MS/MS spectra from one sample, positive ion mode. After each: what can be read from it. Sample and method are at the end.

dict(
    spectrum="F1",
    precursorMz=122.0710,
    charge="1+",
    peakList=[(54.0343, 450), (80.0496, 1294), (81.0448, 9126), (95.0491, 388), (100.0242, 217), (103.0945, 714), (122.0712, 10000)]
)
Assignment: Composition C6H8N3+; not identified further. RT 15 s.
Assigned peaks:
- 122.0712: C6H8N3+ (precursor)
- 81.0448: C4H5N2+
- 80.0496: C5H6N+
- 54.0343: C3H4N+

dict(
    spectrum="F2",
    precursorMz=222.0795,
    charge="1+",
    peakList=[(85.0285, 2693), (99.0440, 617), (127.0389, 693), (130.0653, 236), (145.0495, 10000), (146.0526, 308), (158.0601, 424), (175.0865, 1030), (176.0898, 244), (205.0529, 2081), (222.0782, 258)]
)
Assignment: Composition C8H16NO4S+; not identified further. RT 23 s.
Assigned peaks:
- 222.0782: C8H16NO4S+ (precursor)
- 205.0529: C8H13O4S+
- 145.0495: C6H9O4+
- 127.0389: C6H7O3+
- 99.0440: C5H7O2+
- 85.0285: C4H5O2+

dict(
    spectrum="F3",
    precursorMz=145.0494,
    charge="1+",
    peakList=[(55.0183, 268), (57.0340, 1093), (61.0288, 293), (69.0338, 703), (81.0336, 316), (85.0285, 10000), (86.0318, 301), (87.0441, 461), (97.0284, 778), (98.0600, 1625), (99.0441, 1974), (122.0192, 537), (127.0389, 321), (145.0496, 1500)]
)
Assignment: Composition C6H9O4+; not identified further. May be an in-source fragment of F2. RT 23 s.
Assigned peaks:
- 145.0496: C6H9O4+ (precursor)
- 99.0441: C5H7O2+
- 97.0284: C5H5O2+
- 87.0441: C4H7O2+
- 85.0285: C4H5O2+
- 69.0338: C4H5O+
- 57.0340: C3H5O+

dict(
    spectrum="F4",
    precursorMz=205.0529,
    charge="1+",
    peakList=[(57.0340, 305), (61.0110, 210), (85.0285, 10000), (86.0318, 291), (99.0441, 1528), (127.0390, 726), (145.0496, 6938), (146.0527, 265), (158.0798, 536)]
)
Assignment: Composition C8H13O4S+; not identified further. This ion alone may not settle the call. RT 23 s.
Assigned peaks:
- 145.0496: C6H9O4+
- 127.0390: C6H7O3+
- 99.0441: C5H7O2+
- 85.0285: C4H5O2+

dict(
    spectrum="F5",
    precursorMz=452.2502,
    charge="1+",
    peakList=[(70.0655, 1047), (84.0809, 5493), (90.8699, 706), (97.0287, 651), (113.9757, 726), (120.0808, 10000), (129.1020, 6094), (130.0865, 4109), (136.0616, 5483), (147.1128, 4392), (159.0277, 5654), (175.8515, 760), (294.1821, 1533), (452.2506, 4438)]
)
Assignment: Likely formula C21H33N5O6 ([M+H]+, ion C21H34N5O6+). Likely class: Polypeptides. RT 27 s.
Candidates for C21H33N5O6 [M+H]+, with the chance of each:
- CC(N)C(=O)NC(CO)C(=O)NC(Cc1ccccc1)C(=O)NC(CCCCN)C(=O)O (in silico): 0.22
- other: 0.78
Assigned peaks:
- 452.2506: C21H34N5O6+ (precursor)
- 294.1821: C15H24N3O3+
- 159.0277: C4H5N3O4+•
- 147.1128: C6H15N2O2+
- 136.0616: C5H6N5+
- 130.0865: C6H12NO2+
- 129.1020: C6H13N2O+
- 120.0808: C8H10N+
- 97.0287: C5H5O2+
- 84.0809: C5H10N+
- 70.0655: C4H8N+

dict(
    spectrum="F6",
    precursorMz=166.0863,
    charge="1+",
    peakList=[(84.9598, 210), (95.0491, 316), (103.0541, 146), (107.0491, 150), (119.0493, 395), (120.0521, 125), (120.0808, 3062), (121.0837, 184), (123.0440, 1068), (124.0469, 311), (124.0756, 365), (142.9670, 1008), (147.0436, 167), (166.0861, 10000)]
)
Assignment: Likely formula C9H11NO2 ([M+H]+, ion C9H12NO2+). RT 27 s.
Candidates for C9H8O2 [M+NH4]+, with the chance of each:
- Cinnamic acid, O=C(O)C=Cc1ccccc1: 0.14
- other: 0.86
Assigned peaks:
- 166.0861: C9H12NO2+ (precursor)
- 124.0756: C7H10NO+
- 123.0440: C7H7O2+
- 120.0808: C8H10N+
- 119.0493: C8H7O+
- 107.0491: C7H7O+
- 103.0541: C8H7+
- 95.0491: C6H7O+

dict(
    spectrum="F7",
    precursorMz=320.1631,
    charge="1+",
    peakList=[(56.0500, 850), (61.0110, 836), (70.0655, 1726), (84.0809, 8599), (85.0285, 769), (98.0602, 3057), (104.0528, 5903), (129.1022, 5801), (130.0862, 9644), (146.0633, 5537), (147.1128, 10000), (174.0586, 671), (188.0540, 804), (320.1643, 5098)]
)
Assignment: Likely formula C13H25N3O4S ([M+H]+, ion C13H26N3O4S+). RT 29 s.
Candidates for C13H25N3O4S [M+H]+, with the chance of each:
- CSCCC(NC(C)=O)C(=O)NC(CCCCN)C(=O)O (in silico): 0.22
- other: 0.78
Assigned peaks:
- 320.1643: C13H26N3O4S+ (precursor)
- 174.0586: C7H12NO2S+
- 147.1128: C6H15N2O2+
- 146.0633: C6H12NOS+
- 130.0862: C6H12NO2+
- 129.1022: C6H13N2O+
- 104.0528: C4H10NS+
- 98.0602: C5H8NO+
- 85.0285: C4H5O2+
- 84.0809: C5H10N+
- 70.0655: C4H8N+
- 61.0110: C2H5S+
- 56.0500: C3H6N+

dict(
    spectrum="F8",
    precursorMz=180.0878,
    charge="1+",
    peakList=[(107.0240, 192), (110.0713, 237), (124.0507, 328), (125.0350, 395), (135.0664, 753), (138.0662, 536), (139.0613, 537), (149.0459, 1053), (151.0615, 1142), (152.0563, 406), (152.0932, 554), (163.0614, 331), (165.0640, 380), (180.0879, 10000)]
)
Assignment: Composition C7H10N5O+; not identified further. RT 31 s.
Assigned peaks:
- 180.0879: C7H10N5O+ (precursor)
- 165.0640: C6H7N5O+•
- 163.0614: C7H7N4O+
- 152.0932: C6H10N5+
- 152.0563: C5H6N5O+
- 151.0615: C6H7N4O+
- 149.0459: C6H5N4O+
- 139.0613: C5H7N4O+
- 138.0662: C6H8N3O+
- 135.0664: C6H7N4+
- 124.0507: C5H6N3O+
- 110.0713: C5H8N3+
- 107.0240: C5H3N2O+

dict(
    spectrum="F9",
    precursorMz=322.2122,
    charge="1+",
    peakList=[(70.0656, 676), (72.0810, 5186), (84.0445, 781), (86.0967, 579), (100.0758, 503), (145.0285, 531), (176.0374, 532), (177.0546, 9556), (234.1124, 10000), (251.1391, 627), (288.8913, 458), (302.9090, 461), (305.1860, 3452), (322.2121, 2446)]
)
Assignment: Likely formula C17H27N3O3 ([M+H]+, ion C17H28N3O3+). RT 32 s.
Candidates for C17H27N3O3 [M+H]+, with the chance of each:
- COc1cc(C=CC(=O)NCCCNCCCCN)ccc1O (in silico): 0.18
- COc1cc(C=CC(=O)NCCCCNCCCN)ccc1O: 0.16
- other: 0.66
Assigned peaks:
- 322.2121: C17H28N3O3+ (precursor)
- 305.1860: C17H25N2O3+
- 251.1391: C13H19N2O3+
- 234.1124: C13H16NO3+
- 177.0546: C10H9O3+
- 145.0285: C9H5O2+
- 100.0758: C5H10NO+
- 86.0967: C5H12N+
- 84.0445: C4H6NO+
- 72.0810: C4H10N+
- 70.0656: C4H8N+

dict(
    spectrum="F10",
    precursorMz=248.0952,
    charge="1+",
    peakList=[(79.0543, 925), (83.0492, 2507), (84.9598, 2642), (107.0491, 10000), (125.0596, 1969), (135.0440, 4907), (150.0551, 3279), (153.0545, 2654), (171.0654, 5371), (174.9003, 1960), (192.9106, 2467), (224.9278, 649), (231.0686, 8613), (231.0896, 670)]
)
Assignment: Composition C10H18NO4S+; not identified further. RT 41 s.
Assigned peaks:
- 231.0686: C10H15O4S+
- 171.0654: C8H11O4+
- 153.0545: C8H9O3+
- 150.0551: C8H8NO2+
- 135.0440: C8H7O2+
- 125.0596: C7H9O2+
- 107.0491: C7H7O+
- 83.0492: C5H7O+
- 79.0543: C6H7+

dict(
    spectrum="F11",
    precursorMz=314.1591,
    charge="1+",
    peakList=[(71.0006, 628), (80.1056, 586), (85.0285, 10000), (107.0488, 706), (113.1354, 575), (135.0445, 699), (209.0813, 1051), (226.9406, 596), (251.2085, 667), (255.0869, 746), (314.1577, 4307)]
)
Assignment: Composition C15H24NO6+; not identified further. Likely class: Fatty Acyls. RT 63 s.
Assigned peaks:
- 314.1577: C15H24NO6+ (precursor)
- 255.0869: C12H15O6+
- 209.0813: C11H13O4+
- 135.0445: C8H7O2+
- 107.0488: C7H7O+
- 85.0285: C4H5O2+

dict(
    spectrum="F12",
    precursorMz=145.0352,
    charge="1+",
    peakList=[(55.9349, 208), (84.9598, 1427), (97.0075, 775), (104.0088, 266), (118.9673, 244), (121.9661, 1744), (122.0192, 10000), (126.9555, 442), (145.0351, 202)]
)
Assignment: Unknown. RT 71 s.

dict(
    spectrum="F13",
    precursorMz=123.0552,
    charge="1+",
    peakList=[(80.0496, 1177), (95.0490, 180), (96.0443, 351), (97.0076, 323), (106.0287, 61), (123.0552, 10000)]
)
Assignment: Likely formula C6H6N2O ([M+H]+, ion C6H7N2O+). RT 78 s.
Candidates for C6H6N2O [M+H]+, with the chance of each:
- Nicotinamide, NC(=O)c1cccnc1: 0.30
- Isonicotinamide, NC(=O)c1ccncc1: 0.29
- other: 0.41
Assigned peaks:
- 123.0552: C6H7N2O+ (precursor)
- 106.0287: C6H4NO+
- 96.0443: C5H6NO+
- 80.0496: C5H6N+

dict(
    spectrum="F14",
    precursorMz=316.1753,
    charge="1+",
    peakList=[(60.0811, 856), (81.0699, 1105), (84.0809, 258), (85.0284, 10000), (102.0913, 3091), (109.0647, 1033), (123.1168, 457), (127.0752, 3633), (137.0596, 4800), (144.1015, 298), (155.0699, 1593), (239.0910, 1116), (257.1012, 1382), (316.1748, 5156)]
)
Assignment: acylcarnitine; CAR 8:2;O2; C15H25NO6; [M+H]+. The places of the oxygens and of any double bond are not determined. RT 120 s.
Assigned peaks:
- 316.1748: C15H26NO6+ (precursor)
- 257.1012: C12H17O6+
- 239.0910: C12H15O5+
- 155.0699: C8H11O3+
- 137.0596: C8H9O2+
- 127.0752: C7H11O2+
- 123.1168: C9H15+
- 109.0647: C7H9O+
- 102.0913: C5H12NO+
- 85.0284: C4H5O2+
- 81.0699: C6H9+
- 60.0811: C3H10N+

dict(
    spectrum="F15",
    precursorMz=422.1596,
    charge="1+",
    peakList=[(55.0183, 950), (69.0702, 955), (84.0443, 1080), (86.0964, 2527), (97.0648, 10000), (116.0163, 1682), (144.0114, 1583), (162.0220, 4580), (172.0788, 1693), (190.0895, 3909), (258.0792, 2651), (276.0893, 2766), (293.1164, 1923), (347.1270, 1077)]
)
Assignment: Likely formula C16H27N3O8S ([M+H]+, ion C16H28N3O8S+). RT 136 s.
Candidates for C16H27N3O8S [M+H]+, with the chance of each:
- CCCC(CC(=O)O)SCC(NC(=O)CCC(N)C(=O)O)C(=O)NCC(=O)O (in silico): 0.11
- CCC(O)C(CC=O)SCC(NC(=O)CCC(N)C(=O)O)C(=O)NCC(=O)O (in silico): 0.03
- other: 0.86
Assigned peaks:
- 347.1270: C14H23N2O6S+
- 293.1164: C11H21N2O5S+
- 276.0893: C11H18NO5S+
- 258.0792: C11H16NO4S+
- 190.0895: C8H16NO2S+
- 172.0788: C8H14NOS+
- 162.0220: C5H8NO3S+
- 144.0114: C5H6NO2S+
- 116.0163: C4H6NOS+
- 97.0648: C6H9O+
- 86.0964: C5H12N+
- 84.0443: C4H6NO+
- 69.0702: C5H9+
- 55.0183: C3H3O+

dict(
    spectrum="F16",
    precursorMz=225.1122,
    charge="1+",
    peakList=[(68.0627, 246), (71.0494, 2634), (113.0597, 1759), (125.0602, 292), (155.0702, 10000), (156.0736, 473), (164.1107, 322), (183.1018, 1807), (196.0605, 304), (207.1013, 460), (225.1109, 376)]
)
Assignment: Likely formula C12H16O4 ([M+H]+, ion C12H17O4+). RT 190 s.
Candidates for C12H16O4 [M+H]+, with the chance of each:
- 4-butanoyl-2,2-dimethylcyclohexane-1,3,5-trione, CCCC(=O)C1C(=O)CC(=O)C(C)(C)C1=O: 0.36
- 3-butanoyl-6-propylpyran-2,4-dione, CCCC(=O)C1C(=O)C=C(CCC)OC1=O: 0.23
- 2-acetyl-2-(3-oxobutyl)cyclohexane-1,3-dione, CC(=O)CCC1(C(C)=O)C(=O)CCCC1=O: 0.08
- other: 0.33
Assigned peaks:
- 225.1109: C12H17O4+ (precursor)
- 207.1013: C12H15O3+
- 183.1018: C10H15O3+
- 155.0702: C8H11O3+
- 113.0597: C6H9O2+
- 71.0494: C4H7O+

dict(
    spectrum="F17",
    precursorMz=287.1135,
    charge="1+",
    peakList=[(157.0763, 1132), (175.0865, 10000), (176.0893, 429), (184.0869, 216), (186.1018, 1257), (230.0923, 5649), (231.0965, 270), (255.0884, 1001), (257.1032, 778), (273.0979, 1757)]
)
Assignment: Likely formula C14H14N4O3 ([M+H]+, ion C14H15N4O3+). Likely class: Pteridines and derivatives. RT 191 s.
Candidates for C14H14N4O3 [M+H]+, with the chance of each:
- 10-(methoxymethyl)-7,8-dimethylbenzo[g]pteridine-2,4-dione, COCn1c2nc(=O)[nH]c(=O)c-2nc2cc(C)c(C)cc21: 0.32
- 10-(2-hydroxyethyl)-7,8-dimethylbenzo[g]pteridine-2,4-dione, Cc1cc2nc3c(=O)[nH]c(=O)nc-3n(CCO)c2cc1C: 0.08
- COCn1c(=O)nc(O)c2nc3cc(C)c(C)cc3nc21 (in silico): 0.04
- Cc1cc2c(cc1C)[n+]([O-])c1c(=O)n(C)c(=O)nc-1n2C: 0.03
- other: 0.53
Assigned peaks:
- 273.0979: C13H13N4O3+
- 257.1032: C13H13N4O2+
- 255.0884: C13H11N4O2+
- 230.0923: C12H12N3O2+
- 186.1018: C11H12N3+
- 175.0865: C10H11N2O+
- 157.0763: C10H9N2+

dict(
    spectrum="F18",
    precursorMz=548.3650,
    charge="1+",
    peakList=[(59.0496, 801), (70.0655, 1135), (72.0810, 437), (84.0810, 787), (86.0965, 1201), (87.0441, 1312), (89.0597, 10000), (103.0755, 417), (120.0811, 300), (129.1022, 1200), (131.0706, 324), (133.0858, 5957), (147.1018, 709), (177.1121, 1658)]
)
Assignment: Likely formula C24H50O12 ([M+NH4]+, ion C24H54NO12+). Likely class: Organooxygen compounds. RT 194 s.
Candidates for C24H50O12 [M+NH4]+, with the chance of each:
- CCOCCOCCOCCOCCOCCOCCOCCOCCOCCOCCOCCO (in silico): 0.13
- other: 0.87
Assigned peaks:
- 177.1121: C8H17O4+
- 147.1018: C7H15O3+
- 133.0858: C6H13O3+
- 103.0755: C5H11O2+
- 89.0597: C4H9O2+
- 87.0441: C4H7O2+
- 59.0496: C3H7O+

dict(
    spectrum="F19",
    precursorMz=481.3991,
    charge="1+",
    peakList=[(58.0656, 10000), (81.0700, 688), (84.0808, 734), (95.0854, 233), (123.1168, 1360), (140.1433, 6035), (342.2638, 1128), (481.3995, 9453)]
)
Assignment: Neutral formula C28H52N2O4 ([M+H]+); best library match Bis(2,2,6,6-tetramethyl-4-piperidyl)sebacate, SMILES CC1(C)CC(OC(=O)CCCCCCCCC(=O)OC2CC(C)(C)NC(C)(C)C2)CC(C)(C)N1. A positional isomer or stereoisomer could give the same spectrum. RT 223 s.
Assigned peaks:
- 481.3995: C28H53N2O4+ (precursor)
- 342.2638: C19H36NO4+ (piece *OC(=O)CCCCCCCCC(=O)OC1CC(C)(C)NC(C)(C)C1)
- 140.1433: C9H18N+ (piece *C1CC(C)(C)NC(C)(C)C1)
- 123.1168: C9H15+
- 95.0854: C7H11+
- 84.0808: C5H10N+ tetrahydropyridinium (piperidine type)
- 81.0700: C6H9+
- 58.0656: C3H8N+

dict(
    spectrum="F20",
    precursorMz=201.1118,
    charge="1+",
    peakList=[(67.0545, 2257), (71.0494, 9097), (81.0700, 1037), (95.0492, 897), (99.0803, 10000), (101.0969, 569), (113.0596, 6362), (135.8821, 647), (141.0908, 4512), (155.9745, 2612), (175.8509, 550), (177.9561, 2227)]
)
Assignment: Composition C10H17O4+; not identified further. RT 252 s.
Assigned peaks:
- 141.0908: C8H13O2+
- 113.0596: C6H9O2+
- 101.0969: C6H13O+
- 99.0803: C6H11O+
- 95.0492: C6H7O+
- 81.0700: C6H9+
- 71.0494: C4H7O+
- 67.0545: C5H7+

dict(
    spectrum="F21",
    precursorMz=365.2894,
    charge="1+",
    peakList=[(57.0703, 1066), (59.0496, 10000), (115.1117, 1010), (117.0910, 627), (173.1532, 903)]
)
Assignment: Likely formula C19H40O6 ([M+H]+, ion C19H41O6+). Likely class: Organooxygen compounds. RT 335 s.
Candidates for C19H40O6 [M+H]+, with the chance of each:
- 5,8,11,14-tetramethyl-4,7,10,13,16-pentaoxaicosan-2-ol, CCCCOCC(C)OCC(C)OCC(C)OCC(C)OCC(C)O: 0.08
- CCCCOC(C)COC(C)COC(C)COC(C)COC(C)CO: 0.06
- other: 0.86
Assigned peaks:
- 173.1532: C10H21O2+
- 117.0910: C6H13O2+
- 115.1117: C7H15O+
- 59.0496: C3H7O+
- 57.0703: C4H9+

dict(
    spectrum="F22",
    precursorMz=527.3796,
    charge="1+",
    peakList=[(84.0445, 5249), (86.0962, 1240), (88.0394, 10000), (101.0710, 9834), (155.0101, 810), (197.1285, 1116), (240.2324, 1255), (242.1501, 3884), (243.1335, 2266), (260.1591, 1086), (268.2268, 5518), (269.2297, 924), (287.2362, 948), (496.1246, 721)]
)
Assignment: Likely formula C27H50N4O6 ([M+H]+, ion C27H51N4O6+). Likely class: Carboxylic acids and derivatives. RT 379 s.
Candidates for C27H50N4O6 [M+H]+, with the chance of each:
- CCCCCCCCCCCCCC(=O)NCC(=O)NC(CCC(N)=O)C(=O)NC(CC(C)C)C(=O)O (in silico): 0.07
- CCCCCCCCCCCCCC(=O)NCC(=O)NC(CCC(N)=O)C(=O)NC(C(=O)O)C(C)CC (in silico): 0.03
- other: 0.90
Assigned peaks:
- 287.2362: C20H31O+
- 268.2268: C16H30NO2+
- 243.1335: C11H19N2O4+
- 242.1501: C11H20N3O3+
- 240.2324: C15H30NO+
- 197.1285: C10H17N2O2+
- 101.0710: C4H9N2O+
- 88.0394: C3H6NO2+
- 86.0962: C5H12N+
- 84.0445: C4H6NO+

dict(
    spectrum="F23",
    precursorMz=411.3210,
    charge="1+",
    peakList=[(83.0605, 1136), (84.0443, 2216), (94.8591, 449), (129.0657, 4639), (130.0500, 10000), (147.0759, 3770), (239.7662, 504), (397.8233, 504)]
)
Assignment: Composition C23H43N2O4+; not identified further. Likely class: Carboxylic acids and derivatives. Possibly formed in the source. RT 411 s.
Assigned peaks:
- 147.0759: C5H11N2O3+
- 130.0500: C5H8NO3+
- 129.0657: C5H9N2O2+
- 84.0443: C4H6NO+
- 83.0605: C4H7N2+

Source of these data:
Organism: Mus musculus
Instrument: Q Exactive
Preparation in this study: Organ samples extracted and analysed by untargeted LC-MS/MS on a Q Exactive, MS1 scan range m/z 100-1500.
Sex: female
Material: liver
Project: ABX 3D Mouse Plates 22-28
